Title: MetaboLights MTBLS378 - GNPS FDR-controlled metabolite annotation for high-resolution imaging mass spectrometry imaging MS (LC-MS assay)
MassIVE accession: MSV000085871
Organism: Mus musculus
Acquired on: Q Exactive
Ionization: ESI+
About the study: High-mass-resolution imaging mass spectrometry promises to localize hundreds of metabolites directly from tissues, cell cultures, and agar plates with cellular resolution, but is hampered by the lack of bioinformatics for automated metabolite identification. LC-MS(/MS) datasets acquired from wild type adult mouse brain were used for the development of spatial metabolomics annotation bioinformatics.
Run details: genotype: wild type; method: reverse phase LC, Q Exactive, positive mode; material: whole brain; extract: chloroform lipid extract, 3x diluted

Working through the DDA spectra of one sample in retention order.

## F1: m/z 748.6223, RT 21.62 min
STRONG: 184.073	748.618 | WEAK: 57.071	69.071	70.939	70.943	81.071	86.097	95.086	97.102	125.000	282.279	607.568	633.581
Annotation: ether phosphatidylcholine; PC O-34:0; C42H86NO7P; [M+H]+. Sum composition; the individual chains are not resolved.
Peak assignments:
m/z 57.071 C4H9+
m/z 69.071 C5H9+
m/z 81.071 C6H9+
m/z 86.097 C5H12N+
m/z 95.086 C7H11+
m/z 97.102 C7H13+
m/z 125.000 C2H6O4P+
m/z 282.279 C18H36NO+
m/z 607.568 C39H75O4+
m/z 748.618 precursor

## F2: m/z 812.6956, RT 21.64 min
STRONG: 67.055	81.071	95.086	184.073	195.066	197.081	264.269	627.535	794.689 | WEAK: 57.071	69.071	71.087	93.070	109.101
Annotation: Level 3: HexCer 18:1;O2/24:0 | C48H93NO8 | [M+H]+.
Peak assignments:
m/z 57.071 C4H9+
m/z 67.055 C5H7+
m/z 69.071 C5H9+
m/z 71.087 C5H11+
m/z 81.071 C6H9+
m/z 93.070 C7H9+
m/z 95.086 C7H11+
m/z 109.101 C8H13+
m/z 195.066 C10H11O4+
m/z 197.081 C10H13O4+
m/z 264.269 C18H34N+
m/z 794.689 C48H92NO7+ loss of H2O

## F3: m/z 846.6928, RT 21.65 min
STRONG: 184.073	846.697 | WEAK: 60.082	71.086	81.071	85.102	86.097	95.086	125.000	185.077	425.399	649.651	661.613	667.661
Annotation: PC 40:0, C48H96NO8P, [M+H]+; phosphatidylcholine by its class-specific fragments.
Peak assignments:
m/z 86.097 C5H12N+
m/z 125.000 C2H6O4P+
m/z 661.613 C43H81O4+
m/z 667.661 C43H87O4+
m/z 846.697 precursor

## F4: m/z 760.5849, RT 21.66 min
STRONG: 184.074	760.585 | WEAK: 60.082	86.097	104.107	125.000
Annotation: PC 34:1, C42H82NO8P, [M+H]+; phosphatidylcholine by its class-specific fragments.
Peak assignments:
m/z 86.097 C5H12N+
m/z 125.000 C2H6O4P+
m/z 760.585 precursor

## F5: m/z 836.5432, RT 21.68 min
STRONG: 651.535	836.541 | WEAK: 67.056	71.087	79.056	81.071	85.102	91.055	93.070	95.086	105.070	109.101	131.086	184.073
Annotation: PS 40:6, C46H78NO10P, [M+H]+; phosphatidylserine by its class-specific fragments.
Peak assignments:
m/z 85.102 C6H13+
m/z 91.055 C7H7+
m/z 93.070 C7H9+
m/z 95.086 C7H11+
m/z 105.070 C8H9+
m/z 109.101 C8H13+
m/z 131.086 C10H11+
m/z 836.541 precursor

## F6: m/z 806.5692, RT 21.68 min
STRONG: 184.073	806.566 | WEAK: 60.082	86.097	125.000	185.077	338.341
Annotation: [M+H]+ of PC 38:6, C46H80NO8P (rule-based lipid annotation). Sum composition; the individual chains are not resolved.
Peak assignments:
m/z 86.097 C5H12N+
m/z 125.000 C2H6O4P+
m/z 806.566 precursor

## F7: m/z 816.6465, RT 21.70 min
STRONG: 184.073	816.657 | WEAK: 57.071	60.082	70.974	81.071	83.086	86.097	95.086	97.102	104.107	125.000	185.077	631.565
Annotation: Level 3: PC 38:1 | C46H90NO8P | [M+H]+.
Peak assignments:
m/z 86.097 C5H12N+
m/z 125.000 C2H6O4P+
m/z 816.657 precursor

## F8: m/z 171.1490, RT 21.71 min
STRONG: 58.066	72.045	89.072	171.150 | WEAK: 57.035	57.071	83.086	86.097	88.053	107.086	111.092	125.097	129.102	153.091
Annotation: Ion formula C9H19N2O+; adduct and structure open. Estimated probability 1.00.
Candidates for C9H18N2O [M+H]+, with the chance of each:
11% 3-Cyclohexyl-1,1-dimethylurea, CN(C)C(=O)NC1CCCCC1
89% other
Peak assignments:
m/z 57.071 C4H9+
m/z 58.066 C3H8N+
m/z 72.045 C3H6NO+ loss of C6H13N
m/z 83.086 C6H11+ loss of C3H8N2O
m/z 89.072 C3H9N2O+ loss of C6H10
m/z 107.086 C8H11+ loss of CH8N2O
m/z 111.092 C6H11N2+ loss of C3H8O
m/z 125.097 C8H13O+ loss of CH6N2
m/z 129.102 C6H13N2O+ loss of C3H6
m/z 171.150 precursor

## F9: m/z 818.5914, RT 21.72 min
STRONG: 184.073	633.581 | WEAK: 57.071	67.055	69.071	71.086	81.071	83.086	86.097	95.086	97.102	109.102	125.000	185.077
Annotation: PS 38:1, C44H84NO10P, [M+H]+; phosphatidylserine by its class-specific fragments. Only the total of carbons and double bonds is known.
Peak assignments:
m/z 57.071 C4H9+
m/z 67.055 C5H7+
m/z 69.071 C5H9+
m/z 71.086 C5H11+
m/z 81.071 C6H9+
m/z 83.086 C6H11+
m/z 95.086 C7H11+
m/z 97.102 C7H13+
m/z 109.102 C8H13+

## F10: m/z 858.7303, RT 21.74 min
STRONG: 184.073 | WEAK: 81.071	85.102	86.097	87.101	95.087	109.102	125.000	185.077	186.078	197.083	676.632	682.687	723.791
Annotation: Level 3: PC O-42:1 | C50H100NO7P | [M+H]+. Only the total of carbons and double bonds is known.
Peak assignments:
m/z 86.097 C5H12N+
m/z 125.000 C2H6O4P+

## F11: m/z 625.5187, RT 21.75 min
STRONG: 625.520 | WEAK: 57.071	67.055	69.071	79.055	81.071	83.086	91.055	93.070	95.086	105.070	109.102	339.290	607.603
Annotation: Likely formula C41H70O5 ([M+H-H2O]+, ion C41H69O4+). Class: Glycerolipids. Estimated probability 0.90.
Peak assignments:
m/z 57.071 C4H9+
m/z 67.055 C5H7+
m/z 69.071 C5H9+
m/z 79.055 C6H7+
m/z 81.071 C6H9+
m/z 83.086 C6H11+
m/z 91.055 C7H7+
m/z 93.070 C7H9+
m/z 95.086 C7H11+
m/z 105.070 C8H9+
m/z 109.102 C8H13+
m/z 339.290 C21H39O3+
m/z 625.520 precursor

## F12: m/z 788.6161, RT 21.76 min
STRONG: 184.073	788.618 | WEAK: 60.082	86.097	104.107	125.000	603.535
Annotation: phosphatidylcholine; PC 36:1; C44H86NO8P; [M+H]+.
Peak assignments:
m/z 86.097 C5H12N+
m/z 125.000 C2H6O4P+
m/z 788.618 precursor

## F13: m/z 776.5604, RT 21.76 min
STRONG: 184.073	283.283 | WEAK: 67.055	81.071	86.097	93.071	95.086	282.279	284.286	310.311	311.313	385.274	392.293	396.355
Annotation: Tentative composition C45H79NO7P+. Class: Glycerophospholipids. Estimated probability 0.90.
Peak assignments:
m/z 67.055 C5H7+
m/z 81.071 C6H9+
m/z 86.097 C5H12N+
m/z 93.071 C7H9+
m/z 95.086 C7H11+
m/z 310.311 C20H40NO+
m/z 392.293 C20H43NO4P+

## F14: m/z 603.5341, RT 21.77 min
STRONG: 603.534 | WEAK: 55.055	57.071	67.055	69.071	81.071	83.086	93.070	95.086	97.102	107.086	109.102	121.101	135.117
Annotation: Likely formula C39H72O5 ([M+H-H2O]+, ion C39H71O4+). Class: Glycerolipids. Estimated probability 0.95.
Peak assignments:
m/z 55.055 C4H7+
m/z 57.071 C4H9+
m/z 67.055 C5H7+
m/z 69.071 C5H9+
m/z 81.071 C6H9+
m/z 83.086 C6H11+
m/z 93.070 C7H9+
m/z 95.086 C7H11+
m/z 97.102 C7H13+
m/z 107.086 C8H11+
m/z 109.102 C8H13+
m/z 121.101 C9H13+
m/z 135.117 C10H15+
m/z 603.534 precursor

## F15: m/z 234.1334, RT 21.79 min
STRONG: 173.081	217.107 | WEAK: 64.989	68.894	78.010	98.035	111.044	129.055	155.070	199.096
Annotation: Ion formula C10H20NO5+; adduct and structure open. Estimated probability 1.00.
Peak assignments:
m/z 111.044 C6H7O2+
m/z 155.070 C8H11O3+ loss of C2H9NO2
m/z 173.081 C8H13O4+ loss of C2H7NO
m/z 217.107 C10H17O5+ loss of NH3

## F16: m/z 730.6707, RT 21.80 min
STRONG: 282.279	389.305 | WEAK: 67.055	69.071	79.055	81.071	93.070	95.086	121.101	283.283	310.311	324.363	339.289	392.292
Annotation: Ion formula C47H88NO4+; adduct and structure open. Class: Glycerolipids. Estimated probability 0.90.
Peak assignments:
m/z 67.055 C5H7+
m/z 69.071 C5H9+
m/z 79.055 C6H7+
m/z 81.071 C6H9+
m/z 93.070 C7H9+
m/z 95.086 C7H11+
m/z 121.101 C9H13+
m/z 282.279 C18H36NO+
m/z 310.311 C20H40NO+
m/z 324.363 C22H46N+

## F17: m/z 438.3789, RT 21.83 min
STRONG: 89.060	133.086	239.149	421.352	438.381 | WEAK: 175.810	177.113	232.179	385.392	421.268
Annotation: Likely formula C23H48O6 ([M+NH4]+, ion C23H52NO6+). Class: Organooxygen compounds. Estimated probability 0.96.
Candidates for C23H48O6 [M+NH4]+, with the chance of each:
16% 2-[2-[2-[2-(2-tridecoxyethoxy)ethoxy]ethoxy]ethoxy]ethanol, CCCCCCCCCCCCCOCCOCCOCCOCCOCCO
8% CCCCCCCCCCCC(C)OCCOCCOCCOCCOCCO (in silico)
3% CC(C)CC(C)CCCC(C)CCOCCOCCOCCOCCOCCO
73% other
Peak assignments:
m/z 239.149 C10H23O6+
m/z 438.381 precursor

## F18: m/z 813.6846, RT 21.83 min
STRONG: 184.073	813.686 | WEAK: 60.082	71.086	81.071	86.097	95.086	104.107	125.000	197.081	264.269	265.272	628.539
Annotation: SM 42:2;O2, C47H93N2O6P, [M+H]+; sphingomyelin by its class-specific fragments.
Peak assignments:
m/z 86.097 C5H12N+
m/z 125.000 C2H6O4P+
m/z 813.686 precursor

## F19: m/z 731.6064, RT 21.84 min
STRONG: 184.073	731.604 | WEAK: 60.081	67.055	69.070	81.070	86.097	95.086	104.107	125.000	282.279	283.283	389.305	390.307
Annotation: SM 36:1;O2, C41H83N2O6P, [M+H]+; sphingomyelin by its class-specific fragments.
Peak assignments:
m/z 86.097 C5H12N+
m/z 125.000 C2H6O4P+
m/z 282.279 C18H36NO+
m/z 731.604 precursor

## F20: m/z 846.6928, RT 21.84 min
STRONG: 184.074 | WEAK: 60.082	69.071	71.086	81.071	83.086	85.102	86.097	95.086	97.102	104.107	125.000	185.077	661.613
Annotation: Level 3: PC 40:0 | C48H96NO8P | [M+H]+.
Peak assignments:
m/z 86.097 C5H12N+
m/z 125.000 C2H6O4P+
m/z 661.613 C43H81O4+

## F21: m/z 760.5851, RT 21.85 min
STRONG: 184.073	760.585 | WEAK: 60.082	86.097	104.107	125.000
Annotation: phosphatidylcholine; PC 34:1; C42H82NO8P; [M+H]+.
Peak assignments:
m/z 86.097 C5H12N+
m/z 125.000 C2H6O4P+
m/z 760.585 precursor

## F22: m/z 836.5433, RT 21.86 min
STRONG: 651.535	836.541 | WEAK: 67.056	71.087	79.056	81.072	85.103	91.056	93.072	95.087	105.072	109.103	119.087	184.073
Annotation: PS 40:6, C46H78NO10P, [M+H]+; phosphatidylserine by its class-specific fragments.

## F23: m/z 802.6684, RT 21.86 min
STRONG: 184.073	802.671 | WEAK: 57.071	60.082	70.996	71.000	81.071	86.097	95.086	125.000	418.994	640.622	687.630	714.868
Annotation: Level 3: PC O-38:1 | C46H92NO7P | [M+H]+.
Peak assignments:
m/z 86.097 C5H12N+
m/z 125.000 C2H6O4P+
m/z 802.671 precursor

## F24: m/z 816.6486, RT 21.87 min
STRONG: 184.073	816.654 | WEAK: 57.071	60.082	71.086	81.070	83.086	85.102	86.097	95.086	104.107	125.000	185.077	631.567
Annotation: PC 38:1, C46H90NO8P, [M+H]+; phosphatidylcholine by its class-specific fragments. Sum composition; the individual chains are not resolved.
Peak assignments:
m/z 86.097 C5H12N+
m/z 125.000 C2H6O4P+
m/z 631.567 C41H75O4+
m/z 816.654 precursor

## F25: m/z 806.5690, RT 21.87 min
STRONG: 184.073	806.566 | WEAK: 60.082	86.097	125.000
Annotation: Lipid PC 38:6 (C46H80NO8P, [M+H]+); chains and positions are not fixed. Estimated probability 0.98.
Peak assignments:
m/z 86.097 C5H12N+
m/z 125.000 C2H6O4P+
m/z 806.566 precursor

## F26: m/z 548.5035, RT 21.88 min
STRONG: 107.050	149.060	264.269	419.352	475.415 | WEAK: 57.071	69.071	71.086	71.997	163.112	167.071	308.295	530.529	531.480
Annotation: Ion formula C35H66NO3+; adduct and structure open. Class: Fatty Acyls. Estimated probability 1.00.
Peak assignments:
m/z 57.071 C4H9+
m/z 69.071 C5H9+
m/z 71.086 C5H11+
m/z 107.050 C7H7O+
m/z 149.060 C9H9O2+
m/z 163.112 C11H15O+
m/z 167.071 C9H11O3+
m/z 264.269 C18H34N+
m/z 308.295 C20H38NO+
m/z 419.352 C27H47O3+
m/z 475.415 C31H55O3+ loss of C4H11N
m/z 531.480 C35H63O3+ loss of NH3

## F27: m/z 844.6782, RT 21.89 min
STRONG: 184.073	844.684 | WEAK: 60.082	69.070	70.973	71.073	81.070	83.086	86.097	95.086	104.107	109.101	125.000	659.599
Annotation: Fragments are those of a phosphatidylcholine. Mass fits PC 40:1, C48H94NO8P, as [M+H]+. Sum composition; the individual chains are not resolved.
Peak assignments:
m/z 86.097 C5H12N+
m/z 125.000 C2H6O4P+
m/z 659.599 C43H79O4+
m/z 844.684 precursor

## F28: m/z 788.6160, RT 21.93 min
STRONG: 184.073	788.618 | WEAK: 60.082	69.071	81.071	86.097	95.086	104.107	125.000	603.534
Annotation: phosphatidylcholine; PC 36:1; C44H86NO8P; [M+H]+.
Peak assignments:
m/z 86.097 C5H12N+
m/z 125.000 C2H6O4P+
m/z 788.618 precursor

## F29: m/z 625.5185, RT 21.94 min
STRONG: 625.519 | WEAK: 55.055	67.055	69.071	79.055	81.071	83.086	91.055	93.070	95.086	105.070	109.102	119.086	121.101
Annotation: Likely formula C41H70O5 ([M+H-H2O]+, ion C41H69O4+). Class: Glycerolipids. Estimated probability 0.91.
Peak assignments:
m/z 55.055 C4H7+
m/z 67.055 C5H7+
m/z 69.071 C5H9+
m/z 79.055 C6H7+
m/z 81.071 C6H9+
m/z 83.086 C6H11+
m/z 91.055 C7H7+
m/z 93.070 C7H9+
m/z 95.086 C7H11+
m/z 105.070 C8H9+
m/z 109.102 C8H13+
m/z 119.086 C9H11+
m/z 121.101 C9H13+
m/z 625.519 precursor

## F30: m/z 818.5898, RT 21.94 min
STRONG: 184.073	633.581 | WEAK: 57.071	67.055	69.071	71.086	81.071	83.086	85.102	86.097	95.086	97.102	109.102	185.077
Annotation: Lipid: PS 38:1 (C44H84NO10P, [M+H]+). Sum composition; the individual chains are not resolved.
Peak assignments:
m/z 57.071 C4H9+
m/z 67.055 C5H7+
m/z 69.071 C5H9+
m/z 71.086 C5H11+
m/z 81.071 C6H9+
m/z 83.086 C6H11+
m/z 85.102 C6H13+
m/z 95.086 C7H11+
m/z 97.102 C7H13+
m/z 109.102 C8H13+

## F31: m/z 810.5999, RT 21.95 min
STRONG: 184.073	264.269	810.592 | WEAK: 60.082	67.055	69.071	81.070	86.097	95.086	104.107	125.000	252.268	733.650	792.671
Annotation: Fragments are those of a phosphatidylcholine. Mass fits PC 38:4, C46H84NO8P, as [M+H]+.
Peak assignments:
m/z 60.082 C3H10N+
m/z 86.097 C5H12N+
m/z 104.107 C5H14NO+
m/z 125.000 C2H6O4P+
m/z 264.269 C18H34N+

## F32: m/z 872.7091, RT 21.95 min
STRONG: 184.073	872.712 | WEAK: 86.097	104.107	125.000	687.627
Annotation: Level 3: PC 42:1 | C50H98NO8P | [M+H]+. Sum composition; the individual chains are not resolved.
Peak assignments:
m/z 86.097 C5H12N+
m/z 125.000 C2H6O4P+
m/z 872.712 precursor

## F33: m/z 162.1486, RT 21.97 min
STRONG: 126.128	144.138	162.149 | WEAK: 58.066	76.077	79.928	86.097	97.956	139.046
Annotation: Ion formula C8H20NO2+; adduct and structure open. Estimated probability 0.99.
Peak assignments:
m/z 58.066 C3H8N+
m/z 76.077 C3H10NO+ loss of C5H10O
m/z 86.097 C5H12N+ loss of C3H8O2
m/z 126.128 C8H16N+ loss of 2 H2O
m/z 144.138 C8H18NO+ loss of H2O
m/z 162.149 precursor
